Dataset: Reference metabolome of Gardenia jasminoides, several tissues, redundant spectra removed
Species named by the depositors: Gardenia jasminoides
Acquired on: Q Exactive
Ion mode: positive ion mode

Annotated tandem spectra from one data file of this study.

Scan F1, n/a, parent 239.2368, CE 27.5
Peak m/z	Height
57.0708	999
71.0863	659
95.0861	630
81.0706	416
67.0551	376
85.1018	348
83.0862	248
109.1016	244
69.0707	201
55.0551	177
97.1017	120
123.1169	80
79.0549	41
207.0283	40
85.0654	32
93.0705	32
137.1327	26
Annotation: The ion is C16H31O+. Class: Fatty Acyls. Confidence 1.00.
Assigned peaks: 55.0551 C4H7+; 57.0708 C4H9+; 67.0551 C5H7+; 69.0707 C5H9+; 71.0863 C5H11+; 79.0549 C6H7+; 81.0706 C6H9+; 83.0862 C6H11+; 85.1018 C6H13+; 95.0861 C7H11+; 97.1017 C7H13+; 109.1016 C8H13+; 123.1169 C9H15+

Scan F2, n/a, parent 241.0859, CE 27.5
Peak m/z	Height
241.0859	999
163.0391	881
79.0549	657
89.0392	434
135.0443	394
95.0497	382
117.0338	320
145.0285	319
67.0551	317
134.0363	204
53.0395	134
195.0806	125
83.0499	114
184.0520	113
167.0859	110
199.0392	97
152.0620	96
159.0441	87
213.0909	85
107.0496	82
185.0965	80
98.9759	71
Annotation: The ion is C15H13O3+. Confidence 0.98.
Assigned peaks: 53.0395 C4H5+; 67.0551 C5H7+; 79.0549 C6H7+; 83.0499 C5H7O+; 89.0392 C7H5+; 95.0497 C6H7O+; 107.0496 C7H7O+; 117.0338 C8H5O+; 134.0363 C8H6O2+•; 135.0443 C8H7O2+; 145.0285 C9H5O2+ (loss of C6H8O); 152.0620 C12H8+•; 159.0441 C10H7O2+ (loss of C5H6O); 163.0391 C9H7O3+ (loss of C6H6); 167.0859 C13H11+ (loss of C2H2O3); 184.0520 C12H8O2+•; 185.0965 C13H13O+ (loss of C2O2); 195.0806 C14H11O+ (loss of CH2O2); 199.0392 C12H7O3+ (loss of C3H6); 213.0909 C14H13O2+ (loss of CO); 241.0859 C15H13O3+ (precursor)

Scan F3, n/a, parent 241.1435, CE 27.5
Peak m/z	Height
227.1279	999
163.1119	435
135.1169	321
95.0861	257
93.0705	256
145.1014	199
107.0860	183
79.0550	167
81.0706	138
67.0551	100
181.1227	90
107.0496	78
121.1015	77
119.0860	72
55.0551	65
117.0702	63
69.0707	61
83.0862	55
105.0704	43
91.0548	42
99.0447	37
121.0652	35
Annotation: Ion C13H21O4+, likely [M+H]+ of C13H20O4; structure open. Confidence 0.98.
Assigned peaks: 55.0551 C4H7+; 67.0551 C5H7+; 69.0707 C5H9+; 79.0550 C6H7+; 81.0706 C6H9+; 83.0862 C6H11+; 91.0548 C7H7+; 93.0705 C7H9+; 95.0861 C7H11+; 105.0704 C8H9+; 107.0496 C7H7O+; 107.0860 C8H11+; 117.0702 C9H9+; 119.0860 C9H11+; 121.1015 C9H13+; 135.1169 C10H15+; 145.1014 C11H13+ (loss of C2H8O4); 163.1119 C11H15O+ (loss of C2H6O3); 181.1227 C11H17O2+ (loss of C2H4O2); 227.1279 C12H19O4+ (loss of CH2)

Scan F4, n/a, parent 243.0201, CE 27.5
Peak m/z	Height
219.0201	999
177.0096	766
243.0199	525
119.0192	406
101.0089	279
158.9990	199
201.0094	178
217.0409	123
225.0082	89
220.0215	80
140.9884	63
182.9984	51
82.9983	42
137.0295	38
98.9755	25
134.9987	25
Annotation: No confident match or formula.

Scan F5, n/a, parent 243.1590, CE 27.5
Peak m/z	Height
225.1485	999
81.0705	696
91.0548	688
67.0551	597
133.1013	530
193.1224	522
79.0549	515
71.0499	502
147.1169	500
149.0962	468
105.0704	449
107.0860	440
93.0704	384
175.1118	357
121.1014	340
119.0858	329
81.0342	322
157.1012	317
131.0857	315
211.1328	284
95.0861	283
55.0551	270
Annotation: Ion C13H23O4+, likely [M+H]+ of C13H22O4; structure open. Confidence 0.79.
Assigned peaks: 55.0551 C4H7+; 67.0551 C5H7+; 71.0499 C4H7O+; 79.0549 C6H7+; 81.0342 C5H5O+; 81.0705 C6H9+; 91.0548 C7H7+; 93.0704 C7H9+; 95.0861 C7H11+; 105.0704 C8H9+; 107.0860 C8H11+; 119.0858 C9H11+; 121.1014 C9H13+; 131.0857 C10H11+; 133.1013 C10H13+; 147.1169 C11H15+ (loss of C2H8O4); 149.0962 C10H13O+ (loss of C3H10O3); 157.1012 C12H13+ (loss of CH10O4); 175.1118 C12H15O+ (loss of CH8O3); 193.1224 C12H17O2+ (loss of CH6O2); 211.1328 C12H19O3+ (loss of CH4O); 225.1485 C13H21O3+ (loss of H2O)

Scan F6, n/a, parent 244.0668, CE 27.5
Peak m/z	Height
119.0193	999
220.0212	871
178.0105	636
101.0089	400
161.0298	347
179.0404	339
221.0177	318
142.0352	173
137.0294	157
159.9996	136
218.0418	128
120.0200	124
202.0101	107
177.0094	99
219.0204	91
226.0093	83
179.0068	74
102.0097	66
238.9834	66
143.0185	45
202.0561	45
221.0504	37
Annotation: Unknown.

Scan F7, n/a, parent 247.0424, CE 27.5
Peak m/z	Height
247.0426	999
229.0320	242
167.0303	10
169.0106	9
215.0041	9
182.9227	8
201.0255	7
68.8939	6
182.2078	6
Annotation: Ion C7H12NaO8+, likely [M+Na]+ of C7H12O8; structure open. Confidence 0.97.
Structure candidates for C7H12O8 [M+Na]+, most likely first: 2,3,4,5-tetrahydroxy-6-methoxy-6-oxohexanoic acid, COC(=O)C(O)C(O)C(O)C(O)C(=O)O (in silico): 6%; 3,4,5,6-tetrahydroxy-3-methoxyoxane-2-carboxylic acid, COC1(O)C(C(=O)O)OC(O)C(O)C1O: 5%; other: 89%
Assigned peaks: 229.0320 C7H10NaO7+ (loss of H2O); 247.0426 C7H12NaO8+ (precursor)

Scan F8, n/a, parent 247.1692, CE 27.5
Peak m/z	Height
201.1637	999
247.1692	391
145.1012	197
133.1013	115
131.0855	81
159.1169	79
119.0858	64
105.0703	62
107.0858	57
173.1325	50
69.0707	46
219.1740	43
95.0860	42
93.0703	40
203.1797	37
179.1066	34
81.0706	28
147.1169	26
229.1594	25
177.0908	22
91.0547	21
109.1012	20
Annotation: The ion is C16H23O2+. Confidence 1.00.
Structure candidates for C16H22O2 [M+H]+, most likely first: C=C1CCCC2(C)CC3OC(=O)C4(CC4)C3CC12: 18%; CC1=C2C3OC(=O)C(C)(C)C3CCC2(C)C=CC1: 3%; other: 79%
Assigned peaks: 69.0707 C5H9+; 93.0703 C7H9+; 95.0860 C7H11+; 105.0703 C8H9+; 107.0858 C8H11+; 119.0858 C9H11+; 131.0855 C10H11+; 133.1013 C10H13+; 145.1012 C11H13+; 159.1169 C12H15+ (loss of C4H8O2); 173.1325 C13H17+ (loss of C3H6O2); 201.1637 C15H21+ (loss of CH2O2); 219.1740 C15H23O+ (loss of CO); 247.1692 C16H23O2+ (precursor)

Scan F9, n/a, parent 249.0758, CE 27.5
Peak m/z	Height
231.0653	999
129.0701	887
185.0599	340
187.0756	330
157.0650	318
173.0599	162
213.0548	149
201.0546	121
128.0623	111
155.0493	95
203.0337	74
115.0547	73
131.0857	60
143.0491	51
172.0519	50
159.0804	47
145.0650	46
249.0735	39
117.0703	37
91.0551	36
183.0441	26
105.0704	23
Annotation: Ion C13H13O5+, likely [M+H]+ of C13H12O5; structure open. Confidence 0.92.
Structure candidates for C13H12O5 [M+H]+, most likely first: O=C1OCC2C1Cc1cc3c(cc1C2O)OCO3: 42%; C=C1COC(c2ccc3c(c2)OCO3)C1C(=O)O: 6%; other: 52%
Assigned peaks: 115.0547 C9H7+; 128.0623 C10H8+•; 129.0701 C10H9+; 131.0857 C10H11+; 143.0491 C10H7O+; 145.0650 C10H9O+; 155.0493 C11H7O+ (loss of C2H6O4); 157.0650 C11H9O+ (loss of C2H4O4); 159.0804 C11H11O+ (loss of C2H2O4); 173.0599 C11H9O2+ (loss of C2H4O3); 185.0599 C12H9O2+ (loss of CH2O2 + H2O); 187.0756 C12H11O2+ (loss of CH2O3); 201.0546 C12H9O3+ (loss of CH4O2); 203.0337 C11H7O4+ (loss of C2H6O); 213.0548 C13H9O3+ (loss of 2 H2O); 231.0653 C13H11O4+ (loss of H2O); 249.0735 C13H13O5+ (precursor)

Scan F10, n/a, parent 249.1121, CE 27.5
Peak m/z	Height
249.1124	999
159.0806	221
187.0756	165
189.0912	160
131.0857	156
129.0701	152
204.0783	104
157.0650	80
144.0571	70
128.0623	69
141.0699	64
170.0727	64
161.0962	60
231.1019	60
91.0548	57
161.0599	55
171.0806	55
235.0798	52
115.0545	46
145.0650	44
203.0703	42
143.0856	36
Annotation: The ion is C14H17O4+. Confidence 1.00.
Assigned peaks: 91.0548 C7H7+; 115.0545 C9H7+; 128.0623 C10H8+•; 129.0701 C10H9+; 131.0857 C10H11+; 141.0699 C11H9+; 143.0856 C11H11+; 144.0571 C10H8O+•; 145.0650 C10H9O+; 157.0650 C11H9O+ (loss of C3H8O3); 159.0806 C11H11O+ (loss of C3H6O3); 161.0599 C10H9O2+ (loss of C4H8O2); 161.0962 C11H13O+ (loss of C3H4O3); 170.0727 C12H10O+•; 171.0806 C12H11O+ (loss of C2H6O3); 187.0756 C12H11O2+ (loss of C2H6O2); 189.0912 C12H13O2+ (loss of C2H4O2); 203.0703 C12H11O3+ (loss of C2H6O); 204.0783 C12H12O3+•; 231.1019 C14H15O3+ (loss of H2O); 249.1124 C14H17O4+ (precursor)

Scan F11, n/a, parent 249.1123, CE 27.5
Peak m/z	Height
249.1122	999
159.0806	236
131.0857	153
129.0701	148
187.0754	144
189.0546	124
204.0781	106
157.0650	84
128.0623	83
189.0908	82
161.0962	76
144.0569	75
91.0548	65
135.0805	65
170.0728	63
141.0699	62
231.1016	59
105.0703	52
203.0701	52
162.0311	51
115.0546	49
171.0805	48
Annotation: The ion is C14H17O4+. Confidence 1.00.
Assigned peaks: 91.0548 C7H7+; 105.0703 C8H9+; 115.0546 C9H7+; 128.0623 C10H8+•; 129.0701 C10H9+; 131.0857 C10H11+; 135.0805 C9H11O+; 141.0699 C11H9+; 144.0569 C10H8O+•; 157.0650 C11H9O+ (loss of C3H8O3); 159.0806 C11H11O+ (loss of C3H6O3); 161.0962 C11H13O+ (loss of C3H4O3); 162.0311 C9H6O3+•; 170.0728 C12H10O+•; 171.0805 C12H11O+ (loss of C2H6O3); 187.0754 C12H11O2+ (loss of C2H6O2); 189.0546 C11H9O3+ (loss of C3H8O); 189.0908 C12H13O2+ (loss of C2H4O2); 203.0701 C12H11O3+ (loss of C2H6O); 204.0781 C12H12O3+•; 231.1016 C14H15O3+ (loss of H2O); 249.1122 C14H17O4+ (precursor)

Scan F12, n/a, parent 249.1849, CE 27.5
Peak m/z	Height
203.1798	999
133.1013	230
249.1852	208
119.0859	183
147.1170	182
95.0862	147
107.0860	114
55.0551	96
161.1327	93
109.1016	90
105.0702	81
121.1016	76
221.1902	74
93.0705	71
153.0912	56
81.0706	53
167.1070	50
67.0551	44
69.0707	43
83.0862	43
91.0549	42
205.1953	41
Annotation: Ion C16H25O2+, likely [M+H]+ of C16H24O2; structure open. Confidence 0.91.
Assigned peaks: 55.0551 C4H7+; 67.0551 C5H7+; 69.0707 C5H9+; 81.0706 C6H9+; 83.0862 C6H11+; 91.0549 C7H7+; 93.0705 C7H9+; 95.0862 C7H11+; 105.0702 C8H9+; 107.0860 C8H11+; 109.1016 C8H13+; 119.0859 C9H11+; 121.1016 C9H13+; 133.1013 C10H13+; 147.1170 C11H15+; 153.0912 C9H13O2+ (loss of C7H12); 161.1327 C12H17+ (loss of C4H8O2); 167.1070 C10H15O2+ (loss of C6H10); 203.1798 C15H23+ (loss of CH2O2); 205.1953 C15H25+ (loss of CO2); 221.1902 C15H25O+ (loss of CO); 249.1852 C16H25O2+ (precursor)

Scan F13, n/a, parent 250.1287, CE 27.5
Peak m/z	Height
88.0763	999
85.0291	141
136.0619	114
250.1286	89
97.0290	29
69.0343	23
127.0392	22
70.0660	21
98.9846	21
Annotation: Ion C10H20NO6+, likely [M+H]+ of C10H19NO6; structure open. Confidence 0.94.
Structure candidates for C10H19NO6 [M+H]+, most likely first: 2-(hydroxymethyl)-6-morpholin-4-yloxane-3,4,5-triol, OCC1OC(N2CCOCC2)C(O)C(O)C1O: 9%; N-[3,4,5-trihydroxy-6-(hydroxymethyl)oxan-2-yl]butanamide, CCCC(=O)NC1OC(CO)C(O)C(O)C1O: 3%; other: 88%
Assigned peaks: 85.0291 C4H5O2+; 88.0763 C4H10NO+; 250.1286 C10H20NO6+ (precursor)

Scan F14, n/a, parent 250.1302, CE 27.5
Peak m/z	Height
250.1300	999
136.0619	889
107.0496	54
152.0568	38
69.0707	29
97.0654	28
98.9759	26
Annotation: Ion C11H16N5O2+, likely [M+H]+ of C11H15N5O2; structure open. Confidence 0.94.
Assigned peaks: 107.0496 C7H7O+; 136.0619 C5H6N5+; 152.0568 C5H6N5O+ (loss of C6H10O); 250.1300 C11H16N5O2+ (precursor)

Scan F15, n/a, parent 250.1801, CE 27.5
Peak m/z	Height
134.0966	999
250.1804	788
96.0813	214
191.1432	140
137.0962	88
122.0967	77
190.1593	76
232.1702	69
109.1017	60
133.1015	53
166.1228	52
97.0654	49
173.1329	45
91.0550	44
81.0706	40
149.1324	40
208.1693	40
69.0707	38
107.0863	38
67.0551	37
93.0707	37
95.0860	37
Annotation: Ion C15H24NO2+, likely [M+H]+ of C15H23NO2; structure open. Confidence 0.80.
Assigned peaks: 81.0706 C6H9+; 91.0550 C7H7+; 96.0813 C6H10N+; 97.0654 C6H9O+; 109.1017 C8H13+; 122.0967 C8H12N+; 133.1015 C10H13+; 134.0966 C9H12N+; 137.0962 C9H13O+; 149.1324 C11H17+; 166.1228 C10H16NO+ (loss of C5H8O); 173.1329 C13H17+ (loss of C2H7NO2); 190.1593 C13H20N+ (loss of C2H4O2); 191.1432 C13H19O+ (loss of C2H5NO); 208.1693 C13H22NO+ (loss of C2H2O); 232.1702 C15H22NO+ (loss of H2O); 250.1804 C15H24NO2+ (precursor)

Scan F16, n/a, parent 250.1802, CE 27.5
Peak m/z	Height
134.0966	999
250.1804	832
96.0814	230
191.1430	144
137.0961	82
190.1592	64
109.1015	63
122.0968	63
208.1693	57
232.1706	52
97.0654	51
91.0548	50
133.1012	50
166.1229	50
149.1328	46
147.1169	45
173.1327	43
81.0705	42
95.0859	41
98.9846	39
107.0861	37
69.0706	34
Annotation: Ion C15H24NO2+, likely [M+H]+ of C15H23NO2; structure open. Confidence 0.80.
Assigned peaks: 81.0705 C6H9+; 91.0548 C7H7+; 95.0859 C7H11+; 96.0814 C6H10N+; 97.0654 C6H9O+; 109.1015 C8H13+; 122.0968 C8H12N+; 133.1012 C10H13+; 134.0966 C9H12N+; 137.0961 C9H13O+; 147.1169 C11H15+; 149.1328 C11H17+; 166.1229 C10H16NO+ (loss of C5H8O); 173.1327 C13H17+ (loss of C2H7NO2); 190.1592 C13H20N+ (loss of C2H4O2); 191.1430 C13H19O+ (loss of C2H5NO); 208.1693 C13H22NO+ (loss of C2H2O); 232.1706 C15H22NO+ (loss of H2O); 250.1804 C15H24NO2+ (precursor)

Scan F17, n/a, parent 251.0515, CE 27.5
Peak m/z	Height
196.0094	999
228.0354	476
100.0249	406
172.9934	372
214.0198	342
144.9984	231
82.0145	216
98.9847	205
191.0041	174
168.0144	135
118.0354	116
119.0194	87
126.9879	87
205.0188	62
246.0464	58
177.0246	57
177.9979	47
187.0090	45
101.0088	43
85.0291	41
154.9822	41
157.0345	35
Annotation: Not annotated.

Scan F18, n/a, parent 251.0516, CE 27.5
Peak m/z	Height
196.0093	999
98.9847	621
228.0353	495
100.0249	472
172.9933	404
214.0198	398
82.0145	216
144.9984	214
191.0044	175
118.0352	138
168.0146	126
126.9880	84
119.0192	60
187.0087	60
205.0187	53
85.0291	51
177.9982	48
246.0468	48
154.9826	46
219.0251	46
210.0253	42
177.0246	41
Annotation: Unassigned.

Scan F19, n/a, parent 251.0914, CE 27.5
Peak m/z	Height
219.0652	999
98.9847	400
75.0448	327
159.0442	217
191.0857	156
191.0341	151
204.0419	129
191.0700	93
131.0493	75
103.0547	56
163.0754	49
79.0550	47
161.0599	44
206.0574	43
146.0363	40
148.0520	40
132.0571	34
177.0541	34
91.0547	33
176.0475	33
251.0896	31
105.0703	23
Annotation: Ion C13H15O5+, likely [M+H]+ of C13H14O5; structure open. Confidence 0.91.
Assigned peaks: 75.0448 C3H7O2+; 79.0550 C6H7+; 103.0547 C8H7+; 131.0493 C9H7O+; 159.0442 C10H7O2+ (loss of C3H8O3); 161.0599 C10H9O2+ (loss of C3H6O3); 163.0754 C10H11O2+ (loss of C3H4O3); 191.0341 C10H7O4+ (loss of C3H8O); 191.0700 C11H11O3+ (loss of C2H4O2); 204.0419 C11H8O4+•; 219.0652 C12H11O4+ (loss of CH4O); 251.0896 C13H15O5+ (precursor)

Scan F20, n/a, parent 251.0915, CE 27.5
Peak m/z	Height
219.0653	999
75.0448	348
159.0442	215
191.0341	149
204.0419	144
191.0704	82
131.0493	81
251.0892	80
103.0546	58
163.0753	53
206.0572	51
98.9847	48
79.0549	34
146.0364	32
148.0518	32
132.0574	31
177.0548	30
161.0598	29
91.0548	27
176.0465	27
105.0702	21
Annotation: Ion C13H15O5+, likely [M+H]+ of C13H14O5; structure open. Confidence 0.91.
Assigned peaks: 75.0448 C3H7O2+; 103.0546 C8H7+; 131.0493 C9H7O+; 159.0442 C10H7O2+ (loss of C3H8O3); 163.0753 C10H11O2+ (loss of C3H4O3); 191.0341 C10H7O4+ (loss of C3H8O); 191.0704 C11H11O3+ (loss of C2H4O2); 204.0419 C11H8O4+•; 219.0653 C12H11O4+ (loss of CH4O); 251.0892 C13H15O5+ (precursor)

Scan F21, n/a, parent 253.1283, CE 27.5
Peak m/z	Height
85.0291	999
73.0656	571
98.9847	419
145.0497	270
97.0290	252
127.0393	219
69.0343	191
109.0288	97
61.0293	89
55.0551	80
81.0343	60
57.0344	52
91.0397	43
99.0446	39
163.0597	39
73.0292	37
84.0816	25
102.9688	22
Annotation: Ion C10H21O7+, likely [M+H]+ of C10H20O7; structure open. Confidence 0.97.
Assigned peaks: 55.0551 C4H7+; 57.0344 C3H5O+; 61.0293 C2H5O2+; 69.0343 C4H5O+; 73.0656 C4H9O+; 81.0343 C5H5O+; 85.0291 C4H5O2+; 91.0397 C3H7O3+; 97.0290 C5H5O2+; 109.0288 C6H5O2+; 127.0393 C6H7O3+

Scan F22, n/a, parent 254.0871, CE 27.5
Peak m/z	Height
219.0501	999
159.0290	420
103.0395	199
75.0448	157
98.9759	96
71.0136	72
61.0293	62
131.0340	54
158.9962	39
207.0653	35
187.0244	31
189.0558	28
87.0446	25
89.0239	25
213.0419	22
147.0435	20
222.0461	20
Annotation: Ion C8H16NO8+, likely [M+NH4]+ of C8H12O8; structure open. Confidence 0.97.
Structure candidates for C8H12O8 [M+NH4]+, most likely first: COC(=O)C(O)C(O)(C(=O)OC)C(=O)OC (in silico): 13%; COC(=O)C(O)C(O)(CC(=O)O)C(=O)OC: 9%; other: 78%
Assigned peaks: 61.0293 C2H5O2+; 71.0136 C3H3O2+; 75.0448 C3H7O2+; 103.0395 C4H7O3+; 131.0340 C5H7O4+; 159.0290 C6H7O5+ (loss of C2H9NO3); 219.0501 C8H11O7+ (loss of H2O + NH3)

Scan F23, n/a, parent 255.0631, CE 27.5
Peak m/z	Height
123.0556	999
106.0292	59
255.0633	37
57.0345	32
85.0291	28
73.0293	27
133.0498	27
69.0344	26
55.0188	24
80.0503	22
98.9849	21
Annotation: No confident match or formula.

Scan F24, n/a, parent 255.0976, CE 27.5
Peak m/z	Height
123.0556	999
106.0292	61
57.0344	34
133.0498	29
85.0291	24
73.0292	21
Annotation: Nicotinamide riboside, C11H15N2O5, [M]+, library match (level 2). SMILES NC(=O)c1ccc[n+](C2OC(CO)C(O)C2O)c1. (Organic oxygen compounds / Organooxygen compounds).
Assigned peaks: 57.0344 C3H5O+; 73.0292 C3H5O2+; 85.0291 C4H5O2+; 106.0292 C6H4NO+; 123.0556 C6H7N2O+; 133.0498 C5H9O4+

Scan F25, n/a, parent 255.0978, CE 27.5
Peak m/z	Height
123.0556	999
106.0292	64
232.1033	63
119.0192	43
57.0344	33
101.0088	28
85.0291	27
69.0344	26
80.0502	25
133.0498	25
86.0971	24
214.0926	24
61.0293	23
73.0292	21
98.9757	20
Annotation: Nicotinamide riboside, C11H15N2O5, [M]+, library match (level 2). SMILES NC(=O)c1ccc[n+](C2OC(CO)C(O)C2O)c1. Compound class: Organic oxygen compounds / Organooxygen compounds.
Assigned peaks: 57.0344 C3H5O+; 61.0293 C2H5O2+; 69.0344 C4H5O+; 73.0292 C3H5O2+; 80.0502 C5H6N+; 85.0291 C4H5O2+; 106.0292 C6H4NO+; 123.0556 C6H7N2O+
